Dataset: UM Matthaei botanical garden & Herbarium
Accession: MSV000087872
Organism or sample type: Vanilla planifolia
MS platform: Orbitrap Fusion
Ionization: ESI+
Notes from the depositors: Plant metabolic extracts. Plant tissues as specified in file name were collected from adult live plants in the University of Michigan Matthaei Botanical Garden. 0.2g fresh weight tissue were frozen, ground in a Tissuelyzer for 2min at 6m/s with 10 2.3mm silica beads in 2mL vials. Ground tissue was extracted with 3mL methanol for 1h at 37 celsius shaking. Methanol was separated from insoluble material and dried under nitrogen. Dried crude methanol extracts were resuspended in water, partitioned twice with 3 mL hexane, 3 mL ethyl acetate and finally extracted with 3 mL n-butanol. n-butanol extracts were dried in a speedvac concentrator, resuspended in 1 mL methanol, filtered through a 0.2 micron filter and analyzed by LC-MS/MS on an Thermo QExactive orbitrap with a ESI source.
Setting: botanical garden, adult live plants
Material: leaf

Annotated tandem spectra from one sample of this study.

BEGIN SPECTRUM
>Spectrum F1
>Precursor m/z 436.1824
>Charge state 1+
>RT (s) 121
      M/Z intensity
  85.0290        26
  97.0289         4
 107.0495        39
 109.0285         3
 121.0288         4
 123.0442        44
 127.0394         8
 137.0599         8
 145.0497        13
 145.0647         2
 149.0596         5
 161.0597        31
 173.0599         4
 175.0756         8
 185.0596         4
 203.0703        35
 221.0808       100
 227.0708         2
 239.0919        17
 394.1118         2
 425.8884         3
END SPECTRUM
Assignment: Ion C18H30NO11+, likely [M+NH4]+ of C18H26O11; structure open. (p = 0.99).
Structure candidates for C18H26O11 [M+NH4]+, most likely first: OCC1OC(OC2C(O)C(CO)OC(c3ccc(O)cc3)C2O)C(O)C(O)C1O, p=0.16 | OCC1OC(OC2C(O)C(CO)OC(c3cccc(O)c3)C2O)C(O)C(O)C1O, p=0.06 | none of these, p=0.78
Peaks: m/z 85.0290 C4H5O2+ | m/z 107.0495 C7H7O+ | m/z 121.0288 C7H5O2+ | m/z 123.0442 C7H7O2+ | m/z 127.0394 C6H7O3+ | m/z 137.0599 C8H9O2+ | m/z 145.0497 C6H9O4+ | m/z 149.0596 C9H9O2+ | m/z 161.0597 C10H9O2+ | m/z 175.0756 C11H11O2+ | m/z 203.0703 C12H11O3+ | m/z 221.0808 C12H13O4+ | m/z 239.0919 C12H15O5+

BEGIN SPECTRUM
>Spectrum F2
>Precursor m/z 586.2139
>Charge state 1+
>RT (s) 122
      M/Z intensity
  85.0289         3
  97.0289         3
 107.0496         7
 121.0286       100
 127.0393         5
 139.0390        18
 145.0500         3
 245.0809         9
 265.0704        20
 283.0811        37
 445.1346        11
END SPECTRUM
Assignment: Ion C26H36NO14+, likely [M+NH4]+ of C26H32O14; structure open. (p = 1.00).
Peaks: m/z 107.0496 C7H7O+ | m/z 121.0286 C7H5O2+ | m/z 127.0393 C6H7O3+ | m/z 139.0390 C7H7O3+ | m/z 245.0809 C14H13O4+ | m/z 265.0704 C13H13O6+ | m/z 283.0811 C13H15O7+ | m/z 445.1346 C19H25O12+

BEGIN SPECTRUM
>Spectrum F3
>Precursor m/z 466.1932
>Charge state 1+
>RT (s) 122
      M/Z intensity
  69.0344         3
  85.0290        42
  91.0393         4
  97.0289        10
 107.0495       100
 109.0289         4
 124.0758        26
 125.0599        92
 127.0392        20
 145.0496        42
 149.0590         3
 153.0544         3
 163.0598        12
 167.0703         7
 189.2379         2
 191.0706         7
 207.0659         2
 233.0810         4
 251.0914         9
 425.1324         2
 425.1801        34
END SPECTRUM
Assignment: Ion formula C19H32NO12+; adduct and structure open. (p = 0.99).
Peaks: m/z 85.0290 C4H5O2+ | m/z 97.0289 C5H5O2+ | m/z 107.0495 C7H7O+ | m/z 109.0289 C6H5O2+ | m/z 125.0599 C7H9O2+ | m/z 127.0392 C6H7O3+ | m/z 145.0496 C6H9O4+ | m/z 163.0598 C6H11O5+ | m/z 167.0703 C9H11O3+ | m/z 191.0706 C11H11O3+ | m/z 251.0914 C13H15O5+

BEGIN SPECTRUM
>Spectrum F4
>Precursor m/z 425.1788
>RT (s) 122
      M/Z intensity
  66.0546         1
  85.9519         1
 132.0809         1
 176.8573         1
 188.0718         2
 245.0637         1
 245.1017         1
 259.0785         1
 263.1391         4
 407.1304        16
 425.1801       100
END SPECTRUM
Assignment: Unknown.

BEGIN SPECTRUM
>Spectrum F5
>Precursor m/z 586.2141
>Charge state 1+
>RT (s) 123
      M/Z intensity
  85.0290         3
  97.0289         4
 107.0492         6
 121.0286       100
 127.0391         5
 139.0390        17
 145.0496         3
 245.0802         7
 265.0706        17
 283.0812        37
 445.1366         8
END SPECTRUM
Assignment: Ion C26H36NO14+, likely [M+NH4]+ of C26H32O14; structure open. (p = 1.00).
Peaks: m/z 107.0492 C7H7O+ | m/z 121.0286 C7H5O2+ | m/z 127.0391 C6H7O3+ | m/z 139.0390 C7H7O3+ | m/z 245.0802 C14H13O4+ | m/z 265.0706 C13H13O6+ | m/z 283.0812 C13H15O7+ | m/z 445.1366 C19H25O12+

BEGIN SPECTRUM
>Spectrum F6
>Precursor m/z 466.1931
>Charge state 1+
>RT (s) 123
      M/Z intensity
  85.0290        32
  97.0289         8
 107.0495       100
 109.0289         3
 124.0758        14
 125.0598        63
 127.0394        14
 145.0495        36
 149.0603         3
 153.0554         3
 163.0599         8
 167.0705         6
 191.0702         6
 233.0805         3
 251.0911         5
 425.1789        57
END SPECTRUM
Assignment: Ion C19H32NO12+, likely [M+NH4]+ of C19H28O12; structure open. (p = 0.99).
Peaks: m/z 85.0290 C4H5O2+ | m/z 97.0289 C5H5O2+ | m/z 107.0495 C7H7O+ | m/z 125.0598 C7H9O2+ | m/z 127.0394 C6H7O3+ | m/z 145.0495 C6H9O4+ | m/z 163.0599 C6H11O5+ | m/z 167.0705 C9H11O3+ | m/z 191.0702 C11H11O3+ | m/z 251.0911 C13H15O5+

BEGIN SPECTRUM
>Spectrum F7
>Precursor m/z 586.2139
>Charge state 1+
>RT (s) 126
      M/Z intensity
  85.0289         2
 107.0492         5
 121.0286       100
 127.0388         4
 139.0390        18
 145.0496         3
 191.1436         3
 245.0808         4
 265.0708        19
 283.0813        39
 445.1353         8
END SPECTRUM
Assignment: Ion C26H36NO14+, likely [M+NH4]+ of C26H32O14; structure open. (p = 1.00).
Peaks: m/z 107.0492 C7H7O+ | m/z 121.0286 C7H5O2+ | m/z 139.0390 C7H7O3+ | m/z 265.0708 C13H13O6+ | m/z 283.0813 C13H15O7+ | m/z 445.1353 C19H25O12+

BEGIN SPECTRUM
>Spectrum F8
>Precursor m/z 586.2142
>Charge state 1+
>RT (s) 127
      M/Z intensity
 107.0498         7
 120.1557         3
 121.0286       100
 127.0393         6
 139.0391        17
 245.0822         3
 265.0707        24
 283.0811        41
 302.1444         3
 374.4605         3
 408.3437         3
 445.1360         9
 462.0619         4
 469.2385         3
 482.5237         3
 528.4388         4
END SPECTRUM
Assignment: Ion C26H36NO14+, likely [M+NH4]+ of C26H32O14; structure open. (p = 0.99).
Peaks: m/z 107.0498 C7H7O+ | m/z 121.0286 C7H5O2+ | m/z 127.0393 C6H7O3+ | m/z 139.0391 C7H7O3+ | m/z 265.0707 C13H13O6+ | m/z 283.0811 C13H15O7+ | m/z 445.1360 C19H25O12+

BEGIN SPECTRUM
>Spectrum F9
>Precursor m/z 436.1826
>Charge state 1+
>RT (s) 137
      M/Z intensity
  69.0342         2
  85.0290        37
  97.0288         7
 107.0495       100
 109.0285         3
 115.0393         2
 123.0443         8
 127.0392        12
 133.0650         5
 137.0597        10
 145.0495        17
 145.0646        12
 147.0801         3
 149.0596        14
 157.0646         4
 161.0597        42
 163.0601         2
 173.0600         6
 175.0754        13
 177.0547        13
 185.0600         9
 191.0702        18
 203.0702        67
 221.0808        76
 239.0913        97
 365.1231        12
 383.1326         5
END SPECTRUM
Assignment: Ion C18H30NO11+, likely [M+NH4]+ of C18H26O11; structure open. (p = 0.98).
Structure candidates for C18H26O11 [M+NH4]+, most likely first: OCC1OC(OC2C(O)C(CO)OC(c3ccc(O)cc3)C2O)C(O)C(O)C1O, p=0.16 | OCC1OC(OC2C(O)C(CO)OC(c3cccc(O)c3)C2O)C(O)C(O)C1O, p=0.06 | none of these, p=0.78
Peaks: m/z 85.0290 C4H5O2+ | m/z 97.0288 C5H5O2+ | m/z 107.0495 C7H7O+ | m/z 123.0443 C7H7O2+ | m/z 127.0392 C6H7O3+ | m/z 133.0650 C9H9O+ | m/z 137.0597 C8H9O2+ | m/z 145.0495 C6H9O4+ | m/z 145.0646 C10H9O+ | m/z 149.0596 C9H9O2+ | m/z 157.0646 C11H9O+ | m/z 161.0597 C10H9O2+ | m/z 173.0600 C11H9O2+ | m/z 175.0754 C11H11O2+ | m/z 177.0547 C10H9O3+ | m/z 185.0600 C12H9O2+ | m/z 191.0702 C11H11O3+ | m/z 203.0702 C12H11O3+ | m/z 221.0808 C12H13O4+ | m/z 239.0913 C12H15O5+ | m/z 365.1231 C18H21O8+ | m/z 383.1326 C18H23O9+

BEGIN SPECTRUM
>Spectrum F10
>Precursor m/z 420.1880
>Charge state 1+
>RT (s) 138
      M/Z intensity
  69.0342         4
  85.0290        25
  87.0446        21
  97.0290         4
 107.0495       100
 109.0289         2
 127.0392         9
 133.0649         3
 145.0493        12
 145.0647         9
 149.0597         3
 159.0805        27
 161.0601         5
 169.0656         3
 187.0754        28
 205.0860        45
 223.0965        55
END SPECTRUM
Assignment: Ion C18H30NO10+, likely [M+NH4]+ of C18H26O10; structure open. (p = 0.99).
Peaks: m/z 85.0290 C4H5O2+ | m/z 87.0446 C4H7O2+ | m/z 107.0495 C7H7O+ | m/z 127.0392 C6H7O3+ | m/z 145.0493 C6H9O4+ | m/z 145.0647 C10H9O+ | m/z 159.0805 C11H11O+ | m/z 161.0601 C10H9O2+ | m/z 187.0754 C12H11O2+ | m/z 205.0860 C12H13O3+ | m/z 223.0965 C12H15O4+

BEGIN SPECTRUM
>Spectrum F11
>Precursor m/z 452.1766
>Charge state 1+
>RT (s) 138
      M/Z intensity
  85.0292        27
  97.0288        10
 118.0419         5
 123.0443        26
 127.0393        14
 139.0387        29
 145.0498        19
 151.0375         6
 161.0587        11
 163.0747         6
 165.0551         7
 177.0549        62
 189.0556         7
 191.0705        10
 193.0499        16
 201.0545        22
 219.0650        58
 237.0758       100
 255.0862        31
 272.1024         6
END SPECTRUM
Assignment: Ion C18H30NO12+, likely [M+NH4]+ of C18H26O12; structure open. (p = 0.99).
Peaks: m/z 85.0292 C4H5O2+ | m/z 97.0288 C5H5O2+ | m/z 123.0443 C7H7O2+ | m/z 127.0393 C6H7O3+ | m/z 139.0387 C7H7O3+ | m/z 145.0498 C6H9O4+ | m/z 163.0747 C10H11O2+ | m/z 165.0551 C9H9O3+ | m/z 177.0549 C10H9O3+ | m/z 189.0556 C11H9O3+ | m/z 191.0705 C11H11O3+ | m/z 193.0499 C10H9O4+ | m/z 201.0545 C12H9O3+ | m/z 219.0650 C12H11O4+ | m/z 237.0758 C12H13O5+ | m/z 255.0862 C12H15O6+

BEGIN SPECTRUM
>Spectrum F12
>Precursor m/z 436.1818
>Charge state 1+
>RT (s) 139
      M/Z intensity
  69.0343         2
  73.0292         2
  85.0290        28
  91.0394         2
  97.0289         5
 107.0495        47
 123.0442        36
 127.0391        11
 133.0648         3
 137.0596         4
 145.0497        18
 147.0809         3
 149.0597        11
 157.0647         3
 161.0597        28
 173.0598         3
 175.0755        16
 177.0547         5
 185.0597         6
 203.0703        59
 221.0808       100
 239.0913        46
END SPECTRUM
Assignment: Ion C18H30NO11+, likely [M+NH4]+ of C18H26O11; structure open. (p = 0.99).
Structure candidates for C18H26O11 [M+NH4]+, most likely first: OCC1OC(OC2C(O)C(CO)OC(c3ccc(O)cc3)C2O)C(O)C(O)C1O, p=0.16 | OCC1OC(OC2C(O)C(CO)OC(c3cccc(O)c3)C2O)C(O)C(O)C1O, p=0.06 | none of these, p=0.78
Peaks: m/z 85.0290 C4H5O2+ | m/z 97.0289 C5H5O2+ | m/z 107.0495 C7H7O+ | m/z 123.0442 C7H7O2+ | m/z 127.0391 C6H7O3+ | m/z 137.0596 C8H9O2+ | m/z 145.0497 C6H9O4+ | m/z 149.0597 C9H9O2+ | m/z 161.0597 C10H9O2+ | m/z 175.0755 C11H11O2+ | m/z 177.0547 C10H9O3+ | m/z 185.0597 C12H9O2+ | m/z 203.0703 C12H11O3+ | m/z 221.0808 C12H13O4+ | m/z 239.0913 C12H15O5+

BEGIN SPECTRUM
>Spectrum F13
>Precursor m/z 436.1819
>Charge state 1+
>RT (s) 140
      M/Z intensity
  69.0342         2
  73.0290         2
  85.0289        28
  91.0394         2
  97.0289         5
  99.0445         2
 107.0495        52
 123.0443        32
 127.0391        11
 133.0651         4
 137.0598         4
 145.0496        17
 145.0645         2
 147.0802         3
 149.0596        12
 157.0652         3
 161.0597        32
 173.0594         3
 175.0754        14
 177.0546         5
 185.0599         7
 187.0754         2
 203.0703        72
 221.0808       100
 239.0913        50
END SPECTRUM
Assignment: Ion C18H30NO11+, likely [M+NH4]+ of C18H26O11; structure open. (p = 0.99).
Structure candidates for C18H26O11 [M+NH4]+, most likely first: OCC1OC(OC2C(O)C(CO)OC(c3ccc(O)cc3)C2O)C(O)C(O)C1O, p=0.16 | OCC1OC(OC2C(O)C(CO)OC(c3cccc(O)c3)C2O)C(O)C(O)C1O, p=0.06 | none of these, p=0.78
Peaks: m/z 85.0289 C4H5O2+ | m/z 97.0289 C5H5O2+ | m/z 107.0495 C7H7O+ | m/z 123.0443 C7H7O2+ | m/z 127.0391 C6H7O3+ | m/z 145.0496 C6H9O4+ | m/z 149.0596 C9H9O2+ | m/z 161.0597 C10H9O2+ | m/z 175.0754 C11H11O2+ | m/z 177.0546 C10H9O3+ | m/z 185.0599 C12H9O2+ | m/z 203.0703 C12H11O3+ | m/z 221.0808 C12H13O4+ | m/z 239.0913 C12H15O5+

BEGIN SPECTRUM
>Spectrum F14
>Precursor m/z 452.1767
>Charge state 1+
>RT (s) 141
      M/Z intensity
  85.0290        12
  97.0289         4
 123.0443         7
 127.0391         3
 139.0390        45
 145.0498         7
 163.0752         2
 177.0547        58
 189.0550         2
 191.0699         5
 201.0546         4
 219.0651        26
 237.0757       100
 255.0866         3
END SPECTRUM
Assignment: Ion C18H30NO12+, likely [M+NH4]+ of C18H26O12; structure open. Likely class: Organooxygen compounds. (p = 0.99).
Peaks: m/z 85.0290 C4H5O2+ | m/z 123.0443 C7H7O2+ | m/z 139.0390 C7H7O3+ | m/z 145.0498 C6H9O4+ | m/z 177.0547 C10H9O3+ | m/z 191.0699 C11H11O3+ | m/z 219.0651 C12H11O4+ | m/z 237.0757 C12H13O5+

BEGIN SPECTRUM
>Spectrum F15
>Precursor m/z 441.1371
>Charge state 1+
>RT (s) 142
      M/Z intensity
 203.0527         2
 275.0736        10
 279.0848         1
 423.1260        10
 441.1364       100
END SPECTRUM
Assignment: Ion formula C18H26NaO11+; adduct and structure open. (p = 1.00).
Peaks: m/z 203.0527 C6H12NaO6+ | m/z 275.0736 C9H16NaO8+ | m/z 279.0848 C12H16NaO6+ | m/z 423.1260 C18H24NaO10+ | m/z 441.1364 C18H26NaO11+ precursor

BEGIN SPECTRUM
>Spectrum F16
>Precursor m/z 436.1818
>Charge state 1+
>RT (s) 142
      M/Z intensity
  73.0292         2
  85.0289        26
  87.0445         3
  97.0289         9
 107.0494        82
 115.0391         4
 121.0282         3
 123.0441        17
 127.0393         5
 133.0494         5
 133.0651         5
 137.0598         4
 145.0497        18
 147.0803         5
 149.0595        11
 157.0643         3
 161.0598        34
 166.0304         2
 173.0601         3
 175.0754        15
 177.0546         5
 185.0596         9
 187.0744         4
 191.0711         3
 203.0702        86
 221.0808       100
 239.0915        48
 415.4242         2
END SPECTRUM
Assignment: Ion C18H30NO11+, likely [M+NH4]+ of C18H26O11; structure open. (p = 0.99).
Structure candidates for C18H26O11 [M+NH4]+, most likely first: OCC1OC(OC2C(O)C(CO)OC(c3ccc(O)cc3)C2O)C(O)C(O)C1O, p=0.16 | OCC1OC(OC2C(O)C(CO)OC(c3cccc(O)c3)C2O)C(O)C(O)C1O, p=0.06 | none of these, p=0.78
Peaks: m/z 85.0289 C4H5O2+ | m/z 97.0289 C5H5O2+ | m/z 107.0494 C7H7O+ | m/z 115.0391 C5H7O3+ | m/z 123.0441 C7H7O2+ | m/z 127.0393 C6H7O3+ | m/z 133.0494 C5H9O4+ | m/z 133.0651 C9H9O+ | m/z 145.0497 C6H9O4+ | m/z 147.0803 C10H11O+ | m/z 149.0595 C9H9O2+ | m/z 161.0598 C10H9O2+ | m/z 175.0754 C11H11O2+ | m/z 177.0546 C10H9O3+ | m/z 185.0596 C12H9O2+ | m/z 203.0702 C12H11O3+ | m/z 221.0808 C12H13O4+ | m/z 239.0915 C12H15O5+

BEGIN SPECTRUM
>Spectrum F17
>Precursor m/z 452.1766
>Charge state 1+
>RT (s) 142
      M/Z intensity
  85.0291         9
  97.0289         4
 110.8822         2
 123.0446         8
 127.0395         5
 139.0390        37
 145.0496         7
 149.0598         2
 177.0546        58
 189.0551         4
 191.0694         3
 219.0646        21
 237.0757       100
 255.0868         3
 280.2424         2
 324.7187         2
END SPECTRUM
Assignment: Ion C18H30NO12+, likely [M+NH4]+ of C18H26O12; structure open. (p = 0.98).
Peaks: m/z 85.0291 C4H5O2+ | m/z 97.0289 C5H5O2+ | m/z 123.0446 C7H7O2+ | m/z 127.0395 C6H7O3+ | m/z 139.0390 C7H7O3+ | m/z 145.0496 C6H9O4+ | m/z 177.0546 C10H9O3+ | m/z 219.0646 C12H11O4+ | m/z 237.0757 C12H13O5+

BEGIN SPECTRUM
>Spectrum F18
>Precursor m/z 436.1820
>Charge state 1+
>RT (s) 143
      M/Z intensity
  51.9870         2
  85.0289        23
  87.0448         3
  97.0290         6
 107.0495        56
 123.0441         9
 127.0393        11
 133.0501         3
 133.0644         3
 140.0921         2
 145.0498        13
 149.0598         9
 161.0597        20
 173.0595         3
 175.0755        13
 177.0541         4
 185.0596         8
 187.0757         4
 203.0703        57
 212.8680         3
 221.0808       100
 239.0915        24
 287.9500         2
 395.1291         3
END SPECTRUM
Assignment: Ion C18H30NO11+, likely [M+NH4]+ of C18H26O11; structure open. (p = 0.99).
Structure candidates for C18H26O11 [M+NH4]+, most likely first: OCC1OC(OC2C(O)C(CO)OC(c3ccc(O)cc3)C2O)C(O)C(O)C1O, p=0.16 | OCC1OC(OC2C(O)C(CO)OC(c3cccc(O)c3)C2O)C(O)C(O)C1O, p=0.06 | none of these, p=0.78
Peaks: m/z 85.0289 C4H5O2+ | m/z 97.0290 C5H5O2+ | m/z 107.0495 C7H7O+ | m/z 123.0441 C7H7O2+ | m/z 127.0393 C6H7O3+ | m/z 145.0498 C6H9O4+ | m/z 149.0598 C9H9O2+ | m/z 161.0597 C10H9O2+ | m/z 175.0755 C11H11O2+ | m/z 185.0596 C12H9O2+ | m/z 187.0757 C12H11O2+ | m/z 203.0703 C12H11O3+ | m/z 221.0808 C12H13O4+ | m/z 239.0915 C12H15O5+

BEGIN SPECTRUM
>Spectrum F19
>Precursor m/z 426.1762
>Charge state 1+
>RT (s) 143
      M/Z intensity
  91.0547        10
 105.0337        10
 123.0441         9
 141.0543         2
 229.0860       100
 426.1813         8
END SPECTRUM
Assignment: Ion C20H28NO9+, likely [M+NH4]+ of C20H24O9; structure open. (p = 0.98).
Peaks: m/z 91.0547 C7H7+ | m/z 105.0337 C7H5O+ | m/z 123.0441 C7H7O2+ | m/z 229.0860 C14H13O3+ | m/z 426.1813 C20H28NO9+ precursor

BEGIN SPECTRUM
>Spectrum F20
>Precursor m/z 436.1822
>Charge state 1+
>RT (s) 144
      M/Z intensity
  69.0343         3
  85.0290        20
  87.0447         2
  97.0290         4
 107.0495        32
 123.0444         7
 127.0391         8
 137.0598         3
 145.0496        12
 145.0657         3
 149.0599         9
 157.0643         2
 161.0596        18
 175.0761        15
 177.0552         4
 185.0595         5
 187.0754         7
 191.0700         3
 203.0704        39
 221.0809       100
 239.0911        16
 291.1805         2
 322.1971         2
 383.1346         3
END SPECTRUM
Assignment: Ion C18H30NO11+, likely [M+NH4]+ of C18H26O11; structure open. (p = 0.98).
Structure candidates for C18H26O11 [M+NH4]+, most likely first: OCC1OC(OC2C(O)C(CO)OC(c3ccc(O)cc3)C2O)C(O)C(O)C1O, p=0.16 | OCC1OC(OC2C(O)C(CO)OC(c3cccc(O)c3)C2O)C(O)C(O)C1O, p=0.06 | none of these, p=0.78
Peaks: m/z 85.0290 C4H5O2+ | m/z 107.0495 C7H7O+ | m/z 123.0444 C7H7O2+ | m/z 127.0391 C6H7O3+ | m/z 145.0496 C6H9O4+ | m/z 149.0599 C9H9O2+ | m/z 161.0596 C10H9O2+ | m/z 175.0761 C11H11O2+ | m/z 177.0552 C10H9O3+ | m/z 185.0595 C12H9O2+ | m/z 187.0754 C12H11O2+ | m/z 203.0704 C12H11O3+ | m/z 221.0809 C12H13O4+ | m/z 239.0911 C12H15O5+
